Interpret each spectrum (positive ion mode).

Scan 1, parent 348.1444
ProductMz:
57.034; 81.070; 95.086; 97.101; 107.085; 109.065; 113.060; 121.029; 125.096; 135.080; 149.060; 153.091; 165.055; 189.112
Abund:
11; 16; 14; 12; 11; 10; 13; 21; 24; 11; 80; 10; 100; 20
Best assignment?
C18H22NO6+; most likely C18H18O6 as [M+NH4]+. No structure assigned. Likely class: Benzene and substituted derivatives. tR 196 s.
Assigned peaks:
m/z 57.034 C3H5O+
m/z 81.070 C6H9+
m/z 95.086 C7H11+
m/z 97.101 C7H13+
m/z 107.085 C8H11+
m/z 109.065 C7H9O+
m/z 113.060 C6H9O2+
m/z 121.029 C7H5O2+
m/z 125.096 C8H13O+
m/z 135.080 C9H11O+
m/z 149.060 C9H9O2+ (loss of C9H13NO4)
m/z 153.091 C9H13O2+ (loss of C9H9NO4)
m/z 165.055 C9H9O3+ (loss of C9H13NO3)
m/z 189.112 C9H17O4+ (loss of C9H5NO2)

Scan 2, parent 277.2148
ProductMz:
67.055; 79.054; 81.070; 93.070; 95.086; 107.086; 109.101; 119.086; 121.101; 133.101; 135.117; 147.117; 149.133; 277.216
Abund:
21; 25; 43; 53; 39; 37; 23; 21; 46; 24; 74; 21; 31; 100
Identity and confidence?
The ion is C18H29O2+. Likely class: Fatty Acyls. tR 197 s.
Assigned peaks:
m/z 67.055 C5H7+
m/z 79.054 C6H7+ (loss of C12H22O2)
m/z 81.070 C6H9+ (loss of C12H20O2)
m/z 93.070 C7H9+ (loss of C11H20O2)
m/z 95.086 C7H11+ (loss of C11H18O2)
m/z 107.086 C8H11+ (loss of C10H18O2)
m/z 109.101 C8H13+ (loss of C10H16O2)
m/z 119.086 C9H11+ (loss of C9H18O2)
m/z 121.101 C9H13+ (loss of C9H16O2)
m/z 133.101 C10H13+ (loss of C8H16O2)
m/z 135.117 C10H15+ (loss of C8H14O2)
m/z 147.117 C11H15+ (loss of C7H14O2)
m/z 149.133 C11H17+ (loss of C7H12O2)
m/z 277.216 C18H29O2+ precursor

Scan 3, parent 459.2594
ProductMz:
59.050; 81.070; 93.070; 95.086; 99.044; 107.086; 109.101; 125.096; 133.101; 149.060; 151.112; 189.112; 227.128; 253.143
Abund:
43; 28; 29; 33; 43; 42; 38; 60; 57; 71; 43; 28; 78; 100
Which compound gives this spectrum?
The ion is C23H39O9+. Another ion of the same compound would help confirm this. tR 197 s.
Assigned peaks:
m/z 59.050 C3H7O+
m/z 81.070 C6H9+
m/z 93.070 C7H9+
m/z 95.086 C7H11+
m/z 99.044 C5H7O2+
m/z 107.086 C8H11+
m/z 109.101 C8H13+
m/z 125.096 C8H13O+
m/z 133.101 C10H13+
m/z 149.060 C9H9O2+
m/z 151.112 C10H15O+
m/z 189.112 C9H17O4+
m/z 227.128 C12H19O4+
m/z 253.143 C14H21O4+

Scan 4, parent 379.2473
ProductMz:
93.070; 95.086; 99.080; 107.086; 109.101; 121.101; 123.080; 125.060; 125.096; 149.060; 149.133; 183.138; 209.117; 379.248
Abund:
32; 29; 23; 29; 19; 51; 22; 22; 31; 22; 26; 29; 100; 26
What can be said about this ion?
The ion is C22H35O5+. tR 198 s.
Assigned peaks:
m/z 93.070 C7H9+
m/z 95.086 C7H11+
m/z 99.080 C6H11O+
m/z 107.086 C8H11+
m/z 109.101 C8H13+
m/z 121.101 C9H13+
m/z 125.060 C7H9O2+
m/z 125.096 C8H13O+
m/z 149.060 C9H9O2+
m/z 149.133 C11H17+
m/z 183.138 C11H19O2+ (loss of C11H16O3)
m/z 209.117 C12H17O3+ (loss of C10H18O2)
m/z 379.248 C22H35O5+ precursor

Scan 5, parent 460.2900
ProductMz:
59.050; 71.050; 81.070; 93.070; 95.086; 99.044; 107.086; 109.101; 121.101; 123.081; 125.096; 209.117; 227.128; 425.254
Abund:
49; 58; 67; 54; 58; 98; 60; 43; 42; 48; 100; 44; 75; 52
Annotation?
C23H42NO8+; most likely C23H38O8 as [M+NH4]+. No structure assigned. tR 198 s.
Assigned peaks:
m/z 59.050 C3H7O+
m/z 71.050 C4H7O+
m/z 81.070 C6H9+
m/z 93.070 C7H9+
m/z 95.086 C7H11+
m/z 99.044 C5H7O2+
m/z 107.086 C8H11+
m/z 109.101 C8H13+
m/z 121.101 C9H13+
m/z 125.096 C8H13O+
m/z 209.117 C12H17O3+
m/z 227.128 C12H19O4+
m/z 425.254 C23H37O7+ (loss of H2O + NH3)

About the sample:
Species: Homo sapiens
Instrument: Q Exactive
Sample metadata: extract: ethanol-water (9:1); method: C18 reverse phase, positive ESI, Q Exactive; material: oral cavity swab; time: day 5
Accession: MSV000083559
